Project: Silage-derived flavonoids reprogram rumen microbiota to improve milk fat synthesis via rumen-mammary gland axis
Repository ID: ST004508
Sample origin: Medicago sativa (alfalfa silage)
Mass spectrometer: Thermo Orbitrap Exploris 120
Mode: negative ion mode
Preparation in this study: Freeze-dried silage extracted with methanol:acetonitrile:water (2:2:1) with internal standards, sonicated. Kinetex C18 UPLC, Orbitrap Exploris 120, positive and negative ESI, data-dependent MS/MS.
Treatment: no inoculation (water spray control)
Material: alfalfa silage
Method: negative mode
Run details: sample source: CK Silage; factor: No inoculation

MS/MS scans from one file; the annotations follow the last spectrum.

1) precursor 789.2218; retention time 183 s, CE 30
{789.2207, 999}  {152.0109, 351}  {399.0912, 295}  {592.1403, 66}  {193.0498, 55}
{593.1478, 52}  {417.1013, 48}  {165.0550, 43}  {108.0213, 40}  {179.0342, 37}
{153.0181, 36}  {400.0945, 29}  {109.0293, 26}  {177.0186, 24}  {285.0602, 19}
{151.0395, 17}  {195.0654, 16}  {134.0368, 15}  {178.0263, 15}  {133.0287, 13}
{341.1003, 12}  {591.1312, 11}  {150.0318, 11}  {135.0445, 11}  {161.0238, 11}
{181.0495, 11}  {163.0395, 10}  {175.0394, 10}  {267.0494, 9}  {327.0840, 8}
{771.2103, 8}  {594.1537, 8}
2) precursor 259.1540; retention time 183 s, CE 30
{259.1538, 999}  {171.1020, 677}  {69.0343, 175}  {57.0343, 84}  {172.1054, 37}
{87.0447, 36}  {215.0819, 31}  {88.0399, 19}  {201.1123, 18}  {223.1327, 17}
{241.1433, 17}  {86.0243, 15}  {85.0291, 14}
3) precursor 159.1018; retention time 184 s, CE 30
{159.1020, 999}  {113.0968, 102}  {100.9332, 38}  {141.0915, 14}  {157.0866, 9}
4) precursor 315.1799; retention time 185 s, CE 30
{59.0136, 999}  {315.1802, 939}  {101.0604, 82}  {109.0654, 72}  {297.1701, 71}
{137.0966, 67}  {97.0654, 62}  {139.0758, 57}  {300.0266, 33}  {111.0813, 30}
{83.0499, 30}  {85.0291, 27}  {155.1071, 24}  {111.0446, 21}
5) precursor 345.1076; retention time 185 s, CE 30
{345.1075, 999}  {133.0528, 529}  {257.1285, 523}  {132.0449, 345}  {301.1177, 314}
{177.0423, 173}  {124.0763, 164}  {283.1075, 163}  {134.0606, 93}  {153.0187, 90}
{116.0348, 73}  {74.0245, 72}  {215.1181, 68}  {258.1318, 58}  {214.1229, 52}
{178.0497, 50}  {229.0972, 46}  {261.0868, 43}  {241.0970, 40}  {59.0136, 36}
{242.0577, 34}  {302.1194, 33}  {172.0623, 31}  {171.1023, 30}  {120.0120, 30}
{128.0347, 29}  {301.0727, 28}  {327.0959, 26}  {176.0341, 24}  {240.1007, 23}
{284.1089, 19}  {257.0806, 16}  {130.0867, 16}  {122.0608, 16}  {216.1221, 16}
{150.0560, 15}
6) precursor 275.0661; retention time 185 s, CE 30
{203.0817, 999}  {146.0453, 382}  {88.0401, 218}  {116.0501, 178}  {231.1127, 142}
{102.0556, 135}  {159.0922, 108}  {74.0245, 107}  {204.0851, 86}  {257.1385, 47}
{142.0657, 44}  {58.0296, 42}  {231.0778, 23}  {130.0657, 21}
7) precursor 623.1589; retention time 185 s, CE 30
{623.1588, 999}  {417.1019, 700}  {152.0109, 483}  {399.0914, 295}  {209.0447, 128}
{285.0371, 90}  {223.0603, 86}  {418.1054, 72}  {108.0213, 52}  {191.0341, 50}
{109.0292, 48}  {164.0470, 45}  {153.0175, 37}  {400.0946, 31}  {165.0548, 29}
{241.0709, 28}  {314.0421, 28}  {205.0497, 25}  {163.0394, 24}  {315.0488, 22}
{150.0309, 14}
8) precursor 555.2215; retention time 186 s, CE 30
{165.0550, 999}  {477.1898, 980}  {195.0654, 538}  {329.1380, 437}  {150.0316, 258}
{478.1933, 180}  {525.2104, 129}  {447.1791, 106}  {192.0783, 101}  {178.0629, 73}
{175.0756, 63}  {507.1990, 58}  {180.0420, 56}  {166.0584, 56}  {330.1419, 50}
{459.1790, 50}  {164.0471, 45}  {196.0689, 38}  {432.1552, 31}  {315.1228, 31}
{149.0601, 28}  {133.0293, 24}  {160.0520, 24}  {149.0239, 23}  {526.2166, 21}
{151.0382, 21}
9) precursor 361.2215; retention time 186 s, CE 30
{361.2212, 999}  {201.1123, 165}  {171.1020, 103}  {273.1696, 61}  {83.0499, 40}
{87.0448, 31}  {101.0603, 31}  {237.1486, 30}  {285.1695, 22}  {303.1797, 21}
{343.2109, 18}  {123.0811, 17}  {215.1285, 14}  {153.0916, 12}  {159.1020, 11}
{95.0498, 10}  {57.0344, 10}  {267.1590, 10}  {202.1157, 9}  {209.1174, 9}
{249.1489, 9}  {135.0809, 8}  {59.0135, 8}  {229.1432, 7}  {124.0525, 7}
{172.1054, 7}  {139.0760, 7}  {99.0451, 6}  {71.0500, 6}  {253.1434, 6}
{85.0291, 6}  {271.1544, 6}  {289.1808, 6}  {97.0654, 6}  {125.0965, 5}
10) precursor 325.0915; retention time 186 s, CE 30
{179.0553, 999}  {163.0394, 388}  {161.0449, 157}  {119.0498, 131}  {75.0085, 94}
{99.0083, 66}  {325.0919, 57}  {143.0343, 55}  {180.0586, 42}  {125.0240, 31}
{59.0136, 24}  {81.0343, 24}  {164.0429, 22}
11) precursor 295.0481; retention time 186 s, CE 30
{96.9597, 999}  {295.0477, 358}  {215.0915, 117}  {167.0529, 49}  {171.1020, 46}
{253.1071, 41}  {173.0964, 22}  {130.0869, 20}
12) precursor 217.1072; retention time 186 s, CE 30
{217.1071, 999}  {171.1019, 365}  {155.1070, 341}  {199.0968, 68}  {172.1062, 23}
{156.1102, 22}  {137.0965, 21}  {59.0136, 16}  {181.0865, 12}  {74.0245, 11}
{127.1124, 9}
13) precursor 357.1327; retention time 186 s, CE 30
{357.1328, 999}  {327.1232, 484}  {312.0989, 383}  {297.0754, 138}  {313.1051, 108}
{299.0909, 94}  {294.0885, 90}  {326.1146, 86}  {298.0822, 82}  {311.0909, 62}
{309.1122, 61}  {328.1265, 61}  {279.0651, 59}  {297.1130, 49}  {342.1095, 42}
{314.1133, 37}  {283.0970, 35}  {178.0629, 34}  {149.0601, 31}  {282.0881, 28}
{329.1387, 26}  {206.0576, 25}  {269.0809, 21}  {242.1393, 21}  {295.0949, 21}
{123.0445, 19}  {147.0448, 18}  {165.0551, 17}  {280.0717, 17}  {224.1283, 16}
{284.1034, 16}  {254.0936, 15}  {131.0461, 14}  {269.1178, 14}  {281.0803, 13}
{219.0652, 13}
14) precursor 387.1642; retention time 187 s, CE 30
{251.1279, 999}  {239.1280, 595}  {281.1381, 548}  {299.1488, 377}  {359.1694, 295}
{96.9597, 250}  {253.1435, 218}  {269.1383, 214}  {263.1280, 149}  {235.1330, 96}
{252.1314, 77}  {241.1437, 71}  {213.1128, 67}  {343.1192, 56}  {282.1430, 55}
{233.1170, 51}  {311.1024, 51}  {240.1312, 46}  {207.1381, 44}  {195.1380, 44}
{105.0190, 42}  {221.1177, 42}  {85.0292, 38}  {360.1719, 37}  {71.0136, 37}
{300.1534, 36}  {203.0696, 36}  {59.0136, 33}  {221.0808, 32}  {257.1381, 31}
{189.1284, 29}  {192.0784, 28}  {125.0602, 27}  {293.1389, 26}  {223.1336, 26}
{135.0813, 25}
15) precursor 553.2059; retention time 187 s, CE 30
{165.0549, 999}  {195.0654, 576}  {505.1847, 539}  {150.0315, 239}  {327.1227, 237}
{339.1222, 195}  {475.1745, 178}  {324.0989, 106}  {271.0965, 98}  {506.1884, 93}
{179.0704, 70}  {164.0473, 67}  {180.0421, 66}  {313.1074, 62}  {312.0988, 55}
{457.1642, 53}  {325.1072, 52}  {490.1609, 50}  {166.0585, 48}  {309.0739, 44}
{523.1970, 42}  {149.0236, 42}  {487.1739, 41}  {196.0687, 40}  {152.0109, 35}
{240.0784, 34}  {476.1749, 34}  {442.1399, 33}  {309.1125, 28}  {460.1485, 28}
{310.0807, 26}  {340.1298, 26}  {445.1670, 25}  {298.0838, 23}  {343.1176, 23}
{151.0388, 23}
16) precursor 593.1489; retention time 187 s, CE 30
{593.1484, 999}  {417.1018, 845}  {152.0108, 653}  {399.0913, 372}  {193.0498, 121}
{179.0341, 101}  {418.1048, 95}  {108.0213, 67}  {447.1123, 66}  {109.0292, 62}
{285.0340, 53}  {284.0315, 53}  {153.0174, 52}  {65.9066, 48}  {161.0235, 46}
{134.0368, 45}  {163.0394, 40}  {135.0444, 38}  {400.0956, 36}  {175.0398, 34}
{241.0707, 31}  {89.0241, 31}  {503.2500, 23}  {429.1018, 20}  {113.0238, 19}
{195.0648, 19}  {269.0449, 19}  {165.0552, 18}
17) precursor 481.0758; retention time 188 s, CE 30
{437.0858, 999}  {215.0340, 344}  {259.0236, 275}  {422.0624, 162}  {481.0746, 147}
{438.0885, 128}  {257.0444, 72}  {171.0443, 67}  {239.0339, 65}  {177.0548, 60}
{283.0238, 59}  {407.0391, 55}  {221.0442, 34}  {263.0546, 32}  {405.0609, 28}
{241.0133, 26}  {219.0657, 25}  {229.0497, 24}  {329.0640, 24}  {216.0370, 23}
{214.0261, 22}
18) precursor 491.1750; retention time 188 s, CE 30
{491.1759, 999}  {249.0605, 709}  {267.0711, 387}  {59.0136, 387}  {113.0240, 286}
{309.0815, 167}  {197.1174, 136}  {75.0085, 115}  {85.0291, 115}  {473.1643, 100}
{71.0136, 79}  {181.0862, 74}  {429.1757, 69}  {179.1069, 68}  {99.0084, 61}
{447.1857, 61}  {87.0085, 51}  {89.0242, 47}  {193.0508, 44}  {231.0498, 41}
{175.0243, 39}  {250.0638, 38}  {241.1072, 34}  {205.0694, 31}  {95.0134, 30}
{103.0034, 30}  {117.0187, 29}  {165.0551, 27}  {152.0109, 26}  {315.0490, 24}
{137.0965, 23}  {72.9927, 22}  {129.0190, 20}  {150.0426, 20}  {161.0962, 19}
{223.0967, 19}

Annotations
1 (789.2218): C37H41O19-; most likely C37H42O19 as [M-H]-. No structure assigned. Class: Lignan glycosides.
Chance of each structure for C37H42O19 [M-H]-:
  COc1cc(C(O)C(CO)Oc2ccc(C=CC(=O)OCC3(O)COC(OC4C(Oc5ccc(O)c(C(=O)O)c5)OCC(O)C4O)C3O)cc2OC)ccc1O: 47%
  COc1cc(C(O)C(CO)Oc2ccc(C=CC(=O)OCC3(O)COC(OC4C(Oc5ccc(C(=O)O)c(O)c5)OCC(O)C4O)C3O)cc2OC)ccc1O: 4%
  other: 49%
2 (259.1540): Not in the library, but it fragments like FA 18:2;O3 offset by -68.0626 = -C5H8. Formula C13H24O5, [M-H]-. The link is tentative.
3 (159.1018): The ion is C8H15O3-.
4 (315.1799): C16H27O6-; most likely C16H28O6 as [M-H]-. No structure assigned.
5 (345.1076): C17H17N2O6-; most likely C17H18N2O6 as [M-H]-. No structure assigned.
6 (275.0661): C13H11N2O5-; most likely C13H12N2O5 as [M-H]-. No structure assigned. Class: Carboxylic acids and derivatives.
Chance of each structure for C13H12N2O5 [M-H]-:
  O=C(O)C(=O)NC(Cc1c[nH]c2ccccc12)C(=O)O (in silico): 19%
  other: 81%
7 (623.1589): C28H31O16-; most likely C28H32O16 as [M-H]-. No structure assigned. Class: Organooxygen compounds.
Chance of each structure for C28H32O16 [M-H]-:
  COc1cc(C=CC(=O)OCC2(O)COC(OC3C(Oc4ccc(O)c(C(=O)O)c4)OCC(O)C3O)C2O)cc(OC)c1O (in silico): 14%
  other: 86%
8 (555.2215): C30H35O10-; most likely C30H36O10 as [M-H]-. No structure assigned.
Chance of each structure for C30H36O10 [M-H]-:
  COc1cc(C(O)C(CO)Oc2ccc(CC3COC(c4ccc(O)c(OC)c4)C3CO)cc2OC)ccc1O: 9%
  COc1cc(CC2COC(c3ccc(OC(CO)C(O)c4ccc(O)c(OC)c4)c(OC)c3)C2CO)ccc1O: 7%
  other: 84%
9 (361.2215): C18H33O7-; most likely C18H34O7 as [M-H]-. No structure assigned.
10 (325.0915): C15H17O8-; most likely C15H18O8 as [M-H]-. No structure assigned.
11 (295.0481): C10H15O8S-; most likely C10H16O8S as [M-H]-. No structure assigned.
12 (217.1072): Level 3: C10H18O5 | [M-H]- | 4-hydroxydecanedioic acid or isomer | O=C(O)CCCCCC(O)CCC(=O)O Shorthand FA 10:1;O3.
13 (357.1327): The ion is C20H21O6-.
14 (387.1642): Best ion formula, uncertain: C18H27O9-.
15 (553.2059): C30H33O10-; most likely C30H34O10 as [M-H]-. No structure assigned.
Chance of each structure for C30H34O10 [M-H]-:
  COc1cc(C(O)C(CO)Oc2ccc(C3Oc4c(OC)cc(C=CCO)cc4C3CO)cc2OC)ccc1O: 38%
  COc1cc(CC2(O)COC(c3cc4c(c(OC)c3)OC(CO)(c3ccc(O)c(OC)c3)C4)C2CO)ccc1O: 4%
  Lappaol E, COc1cc(CC2C(=O)OCC2Cc2ccc(OC(CO)C(O)c3ccc(O)c(OC)c3)c(OC)c2)ccc1O: 4%
  other: 54%
16 (593.1489): C27H29O15-; most likely C27H30O15 as [M-H]-. No structure assigned. Class: Organooxygen compounds.
Chance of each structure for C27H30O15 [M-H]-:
  COc1cc(C=CC(=O)OCC2(O)COC(OC3C(Oc4ccc(O)c(C(=O)O)c4)OCC(O)C3O)C2O)ccc1O (in silico): 10%
  other: 90%
17 (481.0758): C24H17O11-; most likely C24H18O11 as [M-H]-. No structure assigned.
18 (491.1750): C21H31O13-; most likely C21H32O13 as [M-H]-. No structure assigned.
